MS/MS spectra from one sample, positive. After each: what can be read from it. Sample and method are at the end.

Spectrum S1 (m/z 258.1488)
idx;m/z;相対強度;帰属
1;86.097;7;C5H12N+
2;107.049;8;C7H7O+
3;112.076;9;C6H10NO+
4;121.065;14;C8H9O+
5;137.060;5;C8H9O2+
6;145.065;6;C10H9O+
7;149.060;28;C9H9O2+
8;173.060;100;C11H9O2+
9;174.064;12;
10;258.149;85;precursor
Which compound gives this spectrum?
Composition C16H20NO2+; not identified further. Likely class: Piperidines. (p = 1.00). Elutes at 4.0 min.

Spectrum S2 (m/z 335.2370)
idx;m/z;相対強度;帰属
1;95.086;13;C7H11+
2;209.133;100;C16H17+
3;210.136;19;
4;227.143;66;C16H19O+
5;228.147;14;
6;235.148;14;C18H19+
7;253.159;20;C18H21O+
8;317.227;65;C24H29+
9;318.230;14;
10;335.237;96;precursor
What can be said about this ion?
Best ion formula, uncertain: C24H31O+. Possibly formed in the source. (p = 0.85). Elutes at 4.0 min.

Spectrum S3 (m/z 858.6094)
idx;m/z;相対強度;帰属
1;307.242;7;C23H31+
2;325.252;9;C23H33O+
3;343.263;9;C23H35O2+
4;353.248;10;C24H33O2+
5;389.269;8;C24H37O4+
6;407.279;12;C24H39O5+
7;451.244;9;C35H31+
8;452.247;7;
9;452.337;100;C26H46NO5+
10;453.340;24;
Identity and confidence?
Composition C50H84NO10+; not identified further. This ion alone may not settle the call. (p = 0.96). Elutes at 4.0 min.

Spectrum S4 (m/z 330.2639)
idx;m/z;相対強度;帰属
1;60.081;10;C3H10N+
2;85.029;100;C4H5O2+
3;85.101;9;C6H13+
4;95.086;5;C7H11+
5;113.096;7;C7H13O+
6;139.112;5;C9H15O+
7;271.191;10;C15H27O4+
8;277.216;8;C18H29O2+
9;295.227;15;C18H31O3+
10;330.264;38;precursor
What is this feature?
Level 3: CAR 11:0 | C18H35NO4 | [M+H]+. Elutes at 4.1 min.

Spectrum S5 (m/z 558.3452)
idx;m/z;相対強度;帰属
1;85.029;35;C4H5O2+
2;107.086;35;C8H11+
3;126.022;89;C2H8NO3S+
4;136.076;31;C8H10NO+
5;140.068;40;
6;145.102;62;C11H13+
7;159.117;48;C12H15+
8;182.082;37;C9H12NO3+
9;379.300;57;C27H39O+
10;504.315;100;C29H46NO4S+
What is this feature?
Ion C29H52NO7S+, likely [M+H]+ of C29H51NO7S; structure open. Likely class: Steroids and steroid derivatives. (p = 0.93). Elutes at 4.2 min.

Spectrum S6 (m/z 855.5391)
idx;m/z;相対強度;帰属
1;91.889;16;
2;130.076;3;
3;131.128;3;
4;194.185;3;
5;212.149;4;
6;355.262;6;
7;447.251;100;C24H40KO5+
8;448.254;32;
9;449.250;4;
10;738.216;3;
Identity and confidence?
Composition C48H80KO10+; not identified further. This ion alone may not settle the call. (p = 0.98). Elutes at 4.3 min.

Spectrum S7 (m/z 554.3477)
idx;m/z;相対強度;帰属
1;120.081;100;C8H10N+
2;136.076;51;C8H10NO+
3;165.055;49;C9H9O3+
4;166.087;89;C9H12NO2+
5;182.082;73;C9H12NO3+
6;227.144;21;C16H19O+
7;309.258;19;C23H33+
8;317.227;24;C24H29+
9;335.237;62;C24H31O+
10;353.249;19;C24H33O2+
What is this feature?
Ion C33H48NO6+, likely [M+H]+ of C33H47NO6; structure open. Likely class: Steroids and steroid derivatives. (p = 0.92). Elutes at 4.3 min.
Possible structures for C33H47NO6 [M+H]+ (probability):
- CC(CCC(=O)NC(Cc1ccccc1)C(=O)O)C1CCC2C3C(=O)CC4CC(O)CCC4(C)C3CC(O)C12C (in silico) (0.13)
- none of these (0.87)

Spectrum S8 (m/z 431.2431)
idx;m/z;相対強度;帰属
1;121.065;25;C8H9O+
2;147.081;100;C10H11O+
3;171.081;34;C12H11O+
4;173.096;61;C12H13O+
5;225.128;33;C16H17O+
6;230.121;20;
7;263.143;22;
8;277.159;24;
9;323.164;30;
10;413.232;29;C25H33O5+
What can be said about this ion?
Budesonide, CCCC1OC2CC3C4CCC5=CC(=O)C=CC5(C)C4C(O)CC3(C)C2(C(=O)CO)O1 or a close isomer (C25H34O6, [M+H]+). Likely class: Steroids and steroid derivatives. (p = 0.90). Elutes at 4.4 min.
Possible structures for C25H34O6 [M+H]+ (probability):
- Budesonide, CCCC1OC2CC3C4CCC5=CC(=O)C=CC5(C)C4C(O)CC3(C)C2(C(=O)CO)O1 (0.32)
- CCCC1OCC2(O)C(=O)C3(C)CC(O)C4C(CCC5=CC(=O)C=CC54C)C3CC2O1 (0.11)
- CCCC1OC2CC3C4CCC5=CC(=O)C=CC5(C)C4C(O)CC3(C)C(=O)C2(CO)O1 (0.08)
- CCCC1OC2(CC3C4CCC5=CC(=O)C=CC5(C)C4C(O)CC3(C)C2C(=O)CO)O1 (0.07)
- CC12C=CC(=O)C=C1CCC1C2C(O)CC2(C)C1CC1OCCCCOC12C(=O)CO (0.04)
- none of these (0.38)

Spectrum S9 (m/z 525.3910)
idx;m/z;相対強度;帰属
1;121.102;23;C9H13+
2;126.022;28;
3;145.101;33;C11H13+
4;159.117;22;C12H15+
5;253.196;29;C19H25+
6;355.263;46;
7;379.300;27;C27H39O+
8;454.332;100;C29H44NO3+
9;455.336;38;
10;472.343;38;C29H46NO4+
Best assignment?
Ion C29H53N2O6+, likely [M+NH4]+ of C29H49NO6; structure open. Likely class: Steroids and steroid derivatives. (p = 0.83). Elutes at 4.6 min.

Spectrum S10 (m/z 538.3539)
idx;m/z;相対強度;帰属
1;120.081;66;C8H10N+
2;136.076;58;C8H10NO+
3;142.939;62;
4;165.055;41;C9H9O3+
5;166.087;85;C9H12NO2+
6;182.082;100;C9H12NO3+
7;213.164;19;C16H21+
8;319.242;24;C24H31+
9;337.253;44;C24H33O+
10;459.344;54;
Which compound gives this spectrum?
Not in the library, but it fragments like Phenylalanine conjugated chenodeoxycholic acid (CC(CCC(=O)NC(Cc1ccccc1)C(=O)O)C1CCC2C3C(O)CC4CC(O)CCC4(C)C3CCC12C) offset by -2.0157 = -H2. Formula C33H47NO5, [M+H]+. The link is tentative. Elutes at 4.6 min.

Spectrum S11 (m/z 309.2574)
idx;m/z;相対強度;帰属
1;81.070;23;C6H9+
2;91.890;25;
3;95.086;16;C7H11+
4;109.102;13;C8H13+
5;121.101;11;C9H13+
6;123.081;14;
7;145.102;38;C11H13+
8;147.117;18;C11H15+
9;149.133;22;C11H17+
10;309.258;100;precursor
Which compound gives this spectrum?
Composition C23H33+; not identified further. Possibly formed in the source. (p = 0.93). Elutes at 4.7 min.

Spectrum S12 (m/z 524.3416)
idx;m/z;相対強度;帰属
1;95.086;15;C7H11+
2;104.053;33;C4H10NS+
3;126.022;47;C2H8NO3S+
4;133.032;24;C5H9O2S+
5;150.059;100;C5H12NO2S+
6;165.091;76;C10H13O2+
7;205.122;18;C13H17O2+
8;321.258;27;
9;339.268;32;C24H35O+
10;488.320;24;C29H46NO3S+
What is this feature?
Ion C29H50NO5S+, likely [M+H]+ of C29H49NO5S; structure open. Likely class: Steroids and steroid derivatives. (p = 0.93). Elutes at 4.8 min.
Possible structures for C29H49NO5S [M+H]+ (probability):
- Met-DCA, CSCCC(NC(=O)CCC(C)C1CCC2C3CCC4CC(O)CCC4(C)C3CC(O)C12C)C(=O)O (0.22)
- none of these (0.78)

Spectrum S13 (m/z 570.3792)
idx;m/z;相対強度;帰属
1;81.070;12;C6H9+
2;91.890;13;
3;120.081;70;C8H10N+
4;180.102;100;C10H14NO2+
5;196.097;12;C10H14NO3+
6;199.149;10;C15H19+
7;209.133;13;C16H17+
8;213.165;10;C16H21+
9;319.242;17;C24H31+
10;337.253;35;C24H33O+
Best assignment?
Ion C34H52NO6+, likely [M+H]+ of C34H51NO6; structure open. Likely class: Steroids and steroid derivatives. (p = 0.93). Elutes at 4.9 min.
Possible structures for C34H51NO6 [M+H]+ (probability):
- COC(=O)C(Cc1ccccc1)NC(=O)CCC(C)C1CCC2C3C(O)CC4CC(O)CCC4(C)C3CC(O)C12C (0.51)
- none of these (0.49)

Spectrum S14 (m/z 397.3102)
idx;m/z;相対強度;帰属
1;60.081;18;
2;69.070;30;C5H9+
3;81.070;22;C6H9+
4;83.086;20;C6H11+
5;85.029;92;C4H5O2+
6;95.086;19;C7H11+
7;97.101;24;C7H13+
8;145.101;21;C11H13+
9;159.117;20;C12H15+
10;397.311;100;precursor
Which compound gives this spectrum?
Composition C27H41O2+; not identified further. (p = 0.91). Elutes at 5.0 min.

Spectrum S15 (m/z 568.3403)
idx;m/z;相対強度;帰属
1;60.081;5;C3H10N+
2;86.097;27;C5H12N+
3;104.107;96;C5H14NO+
4;105.111;6;
5;125.000;9;C2H6O4P+
6;159.118;2;
7;169.080;2;
8;184.074;100;C5H15NO4P+
9;185.077;4;
10;362.233;2;
Identity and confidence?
Level 3: LPC 22:6 | C30H50NO7P | [M+H]+. The chain is known only by its carbons and double bonds. Elutes at 5.1 min.

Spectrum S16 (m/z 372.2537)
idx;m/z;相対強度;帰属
1;95.086;17;C7H11+
2;107.049;19;C7H7O+
3;123.044;100;C7H7O2+
4;131.050;27;C9H7O+
5;137.024;19;
6;149.060;32;C9H9O2+
7;161.060;17;C10H9O2+
8;163.076;18;C10H11O2+
9;328.191;19;
10;372.254;78;precursor
What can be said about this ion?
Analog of guineensine (CC(C)CNC(=O)C=CC=CCCCCCCC=Cc1ccc2c(c1)OCO2); mass difference -12.0000, -C. Formula C23H33NO3, [M+H]+. Treat the relationship as a lead only. Elutes at 5.2 min.

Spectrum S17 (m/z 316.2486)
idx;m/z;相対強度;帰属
1;69.070;14;C5H9+
2;76.040;100;C2H6NO2+
3;81.070;16;C6H9+
4;86.097;17;
5;95.086;18;C7H11+
6;97.101;14;C7H13+
7;109.101;13;C8H13+
8;121.102;16;C9H13+
9;135.045;14;
10;298.238;14;C17H32NO3+
Best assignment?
Level 3: related to the [M+H]+ ion of 3-hydroxyundecanoyl glycine, CCCCCCCCC(O)CC(=O)NCC(=O)O, with +C4H8 (+56.0626 Da). That gives C17H33NO4 ([M+H]+). The scaffold is a hypothesis. Elutes at 5.2 min.

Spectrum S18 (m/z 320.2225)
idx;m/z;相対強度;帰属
1;80.050;6;
2;80.948;10;
3;81.070;7;C6H9+
4;93.070;10;C7H9+
5;95.086;11;C7H11+
6;114.894;6;
7;120.081;100;C8H10N+
8;121.084;8;
9;166.087;87;C9H12NO2+
10;167.090;8;
Identity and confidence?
[M+H]+ of C19H29NO3. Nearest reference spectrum Phe-C10:0, CCCCCCCCCC(=O)NC(Cc1ccccc1)C(=O)O; the fit is partial, so an isomer is as likely. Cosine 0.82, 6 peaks. Elutes at 5.2 min.

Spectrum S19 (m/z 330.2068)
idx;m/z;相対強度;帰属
1;67.055;11;C5H7+
2;70.066;13;C4H8N+
3;72.081;59;C4H10N+
4;81.070;17;C6H9+
5;95.086;16;C7H11+
6;98.060;18;C5H8NO+
7;109.101;12;C8H13+
8;135.044;100;C8H7O2+
9;279.232;17;
10;330.207;58;precursor
What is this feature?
Composition C20H28NO3+; not identified further. Likely class: Benzodioxoles. (p = 1.00). Elutes at 5.3 min.

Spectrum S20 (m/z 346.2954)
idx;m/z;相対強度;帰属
1;67.055;39;C5H7+
2;81.070;85;C6H9+
3;95.086;79;C7H11+
4;109.101;57;C8H13+
5;121.101;25;C9H13+
6;123.117;31;C9H15+
7;135.117;25;C10H15+
8;261.221;47;C18H29O+
9;279.232;100;C18H31O2+
10;297.243;23;C18H33O3+
Best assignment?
Ion C19H40NO4+, likely [M+NH4]+ of C19H36O4; structure open. (p = 0.93). Elutes at 5.3 min.

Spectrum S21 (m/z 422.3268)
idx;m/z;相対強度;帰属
1;145.101;37;C11H13+
2;149.133;19;C11H17+
3;309.258;100;C23H33+
4;310.261;32;
5;337.252;29;C24H33O+
6;355.264;66;C24H35O2+
7;356.268;21;
8;369.279;25;C25H37O2+
9;373.274;64;C24H37O3+
10;405.300;47;C25H41O4+
Which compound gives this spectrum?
methyl (3alpha)-3-hydroxy-12-oxocholan-24-oate, COC(=O)CCC(C)C1CCC2C3CCC4CC(O)CCC4(C)C3CC(=O)C12C or a close isomer (C25H40O4, [M+NH4]+). Likely class: Steroids and steroid derivatives. (p = 0.91). Elutes at 5.5 min.
Possible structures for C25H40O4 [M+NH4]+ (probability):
- methyl (3alpha)-3-hydroxy-12-oxocholan-24-oate, COC(=O)CCC(C)C1CCC2C3CCC4CC(O)CCC4(C)C3CC(=O)C12C (0.35)
- COC1CCC2(C)C(CCC3C2CC(=O)C2(C)C(C(C)CCC(=O)O)CCC32)C1 (0.09)
- COC(=O)CCC(C)C1CCC2C3CCC4CCCCC4(C)C3C(O)C(=O)C12C (0.03)
- none of these (0.53)

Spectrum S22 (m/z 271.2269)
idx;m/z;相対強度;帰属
1;57.070;29;C4H9+
2;69.070;39;C5H9+
3;81.070;41;C6H9+
4;83.086;36;C6H11+
5;85.101;100;C6H13+
6;95.086;48;C7H11+
7;97.101;41;C7H13+
8;113.096;88;C7H13O+
9;217.195;31;C16H25+
10;271.227;53;precursor
What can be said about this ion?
Ion C16H31O3+, likely [M+H]+ of C16H30O3; structure open. (p = 0.88). Elutes at 5.5 min.

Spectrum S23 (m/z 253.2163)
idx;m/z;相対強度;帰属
1;57.070;33;C4H9+
2;67.055;29;C5H7+
3;69.070;56;C5H9+
4;81.070;30;C6H9+
5;83.086;26;C6H11+
6;85.101;100;C6H13+
7;95.086;51;C7H11+
8;97.101;28;C7H13+
9;109.101;31;C8H13+
10;113.096;50;C7H13O+
What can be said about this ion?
Composition C16H29O2+; not identified further. Likely class: Fatty Acyls. (p = 1.00). Elutes at 5.5 min.

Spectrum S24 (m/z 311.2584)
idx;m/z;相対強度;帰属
1;67.055;51;C5H7+
2;71.086;95;C5H11+
3;81.070;88;C6H9+
4;85.101;45;C6H13+
5;95.086;72;C7H11+
6;99.081;75;C6H11O+
7;113.096;51;C7H13O+
8;121.101;57;C9H13+
9;147.117;47;C11H15+
10;279.232;100;C18H31O2+
What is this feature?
Composition C19H35O3+; not identified further. (p = 1.00). Elutes at 5.5 min.

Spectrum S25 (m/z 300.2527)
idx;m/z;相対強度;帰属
1;55.055;11;C4H7+
2;57.070;13;C4H9+
3;72.081;100;C4H10N+
4;81.070;15;C6H9+
5;89.060;15;
6;90.055;24;C3H8NO2+
7;95.086;10;C7H11+
8;97.065;12;C6H9O+
9;103.039;10;C4H7O3+
10;118.087;70;C5H12NO2+
What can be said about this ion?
Ion C17H34NO3+, likely [M+H]+ of C17H33NO3; structure open. Likely class: Carboxylic acids and derivatives. (p = 0.91). Elutes at 5.6 min.
Possible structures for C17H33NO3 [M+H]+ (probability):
- 2-(dodecanoylamino)pentanoic acid, CCCCCCCCCCCC(=O)NC(CCC)C(=O)O (0.22)
- Val-C12:0, CCCCCCCCCCCC(=O)NC(C(=O)O)C(C)C (0.13)
- none of these (0.65)

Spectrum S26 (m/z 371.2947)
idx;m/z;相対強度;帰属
1;81.070;100;C6H9+
2;93.070;34;C7H9+
3;95.086;49;C7H11+
4;107.086;35;C8H11+
5;109.101;30;C8H13+
6;121.101;35;C9H13+
7;135.117;35;C10H15+
8;145.102;30;C11H13+
9;147.117;32;C11H15+
10;371.294;85;precursor
Best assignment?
Composition C25H39O2+; not identified further. Likely class: Steroids and steroid derivatives. (p = 1.00). Elutes at 5.7 min.

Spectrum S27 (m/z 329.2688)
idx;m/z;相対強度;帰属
1;69.070;30;C5H9+
2;81.070;57;C6H9+
3;93.070;23;C7H9+
4;95.086;46;C7H11+
5;121.101;73;C9H13+
6;137.133;27;C10H17+
7;139.112;83;C9H15O+
8;201.149;100;C11H21O3+
9;217.144;44;C11H21O4+
10;279.232;63;C18H31O2+
Which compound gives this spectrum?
Ion C19H37O4+, likely [M+H]+ of C19H36O4; structure open. (p = 0.85). Elutes at 5.8 min.

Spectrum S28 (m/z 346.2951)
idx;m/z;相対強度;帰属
1;81.070;34;C6H9+
2;95.086;34;C7H11+
3;120.081;85;
4;121.101;56;C9H13+
5;139.112;49;C9H15O+
6;166.086;69;
7;201.149;100;C11H21O3+
8;217.143;45;C11H21O4+
9;279.232;55;C18H31O2+
10;311.258;26;C19H35O3+
Identity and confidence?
Composition C19H40NO4+; not identified further. (p = 0.99). Elutes at 5.8 min.

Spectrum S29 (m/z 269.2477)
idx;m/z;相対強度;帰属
1;69.070;65;C5H9+
2;81.070;67;C6H9+
3;83.086;65;C6H11+
4;95.086;50;C7H11+
5;97.101;47;C7H13+
6;121.102;64;C9H13+
7;135.117;66;C10H15+
8;149.133;47;
9;219.211;100;C16H27+
10;237.221;51;C16H29O+
Annotation?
Composition C17H33O2+; not identified further. Likely class: Fatty Acyls. (p = 1.00). Elutes at 6.1 min.
Possible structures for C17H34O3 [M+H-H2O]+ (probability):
- methyl 7-hydroxyhexadecanoate, CCCCCCCCCC(O)CCCCCC(=O)OC (0.07)
- methyl 10-hydroxyhexadecanoate, CCCCCCC(O)CCCCCCCCC(=O)OC (0.07)
- methyl 8-hydroxyhexadecanoate, CCCCCCCCC(O)CCCCCCC(=O)OC (0.06)
- methyl 6-hydroxyhexadecanoate, CCCCCCCCCCC(O)CCCCC(=O)OC (0.05)
- methyl 9-hydroxyhexadecanoate, CCCCCCCC(O)CCCCCCCC(=O)OC (0.03)
- none of these (0.72)

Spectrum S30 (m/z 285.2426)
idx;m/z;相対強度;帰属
1;57.070;30;C4H9+
2;69.070;43;C5H9+
3;81.070;37;C6H9+
4;83.086;41;C6H11+
5;85.101;100;C6H13+
6;95.086;60;C7H11+
7;97.101;42;C7H13+
8;113.096;90;C7H13O+
9;217.195;33;
10;271.227;75;
Annotation?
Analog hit: FA 18:2;O | [M+H]+ | delta -12.0000 | -C. Likely C17H32O3, observed as [M+H]+. Treat the relationship as a lead only. Elutes at 6.3 min.

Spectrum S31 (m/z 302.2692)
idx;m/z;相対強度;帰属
1;69.070;18;C5H9+
2;81.070;16;C6H9+
3;83.086;19;C6H11+
4;85.101;29;C6H13+
5;95.086;22;C7H11+
6;97.101;22;C7H13+
7;113.096;43;C7H13O+
8;217.195;25;C16H25+
9;235.206;15;C16H27O+
10;271.227;100;C16H31O3+
Annotation?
Composition C17H36NO3+; not identified further. Likely class: Fatty Acyls. (p = 1.00). Elutes at 6.3 min.

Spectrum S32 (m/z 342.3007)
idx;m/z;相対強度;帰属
1;69.070;5;
2;72.081;6;
3;80.948;17;
4;81.070;6;C6H9+
5;86.097;100;C5H12N+
6;89.060;12;
7;90.977;12;
8;101.892;5;
9;132.102;73;C6H14NO2+
10;140.069;8;
What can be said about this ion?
Tentative: Leu-C14:0 (C20H39NO3, [M+H]+), CCCCCCCCCCCCCC(=O)NC(CC(C)C)C(=O)O, or a close isomer. Chain isomers are possible. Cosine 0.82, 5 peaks. Elutes at 6.3 min.

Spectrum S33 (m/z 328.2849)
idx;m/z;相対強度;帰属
1;67.055;34;C5H7+
2;81.070;63;C6H9+
3;95.086;59;C7H11+
4;109.102;47;C8H13+
5;121.101;43;C9H13+
6;123.117;32;C9H15+
7;135.117;31;C10H15+
8;261.221;45;C18H29O+
9;279.232;100;C18H31O2+
10;311.258;31;C19H35O3+
Best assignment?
Composition C19H38NO3+; not identified further. (p = 1.00). Elutes at 6.5 min.

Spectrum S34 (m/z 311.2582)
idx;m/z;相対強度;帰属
1;67.055;34;C5H7+
2;69.070;39;C5H9+
3;81.070;50;C6H9+
4;93.070;27;C7H9+
5;95.086;59;C7H11+
6;109.101;34;C8H13+
7;121.101;35;C9H13+
8;139.112;48;C9H15O+
9;279.232;100;C18H31O2+
10;280.236;23;
What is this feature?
Composition C19H35O3+; not identified further. Likely class: Fatty Acyls. (p = 1.00). Elutes at 6.7 min.

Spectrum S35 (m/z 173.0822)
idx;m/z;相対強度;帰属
1;65.026;21;C4H3N+•
2;92.037;100;C5H4N2+•
3;106.053;15;C6H6N2+•
4;110.048;6;
5;111.055;14;
6;132.056;12;C7H6N3+
7;133.064;86;C7H7N3+•
8;134.072;10;C7H8N3+
9;147.079;19;C8H9N3+•
10;173.083;12;precursor
What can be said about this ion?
Composition C9H9N4+; not identified further. Possibly formed in the source. (p = 0.91). Elutes at 7.5 min.

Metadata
Source: Homo sapiens
MS platform: Q Exactive
Preparation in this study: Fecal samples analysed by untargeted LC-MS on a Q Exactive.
Material: feces
Clinical group: inflammatory bowel disease
Dataset: IBD Stool Samples Metabolomics
Keywords: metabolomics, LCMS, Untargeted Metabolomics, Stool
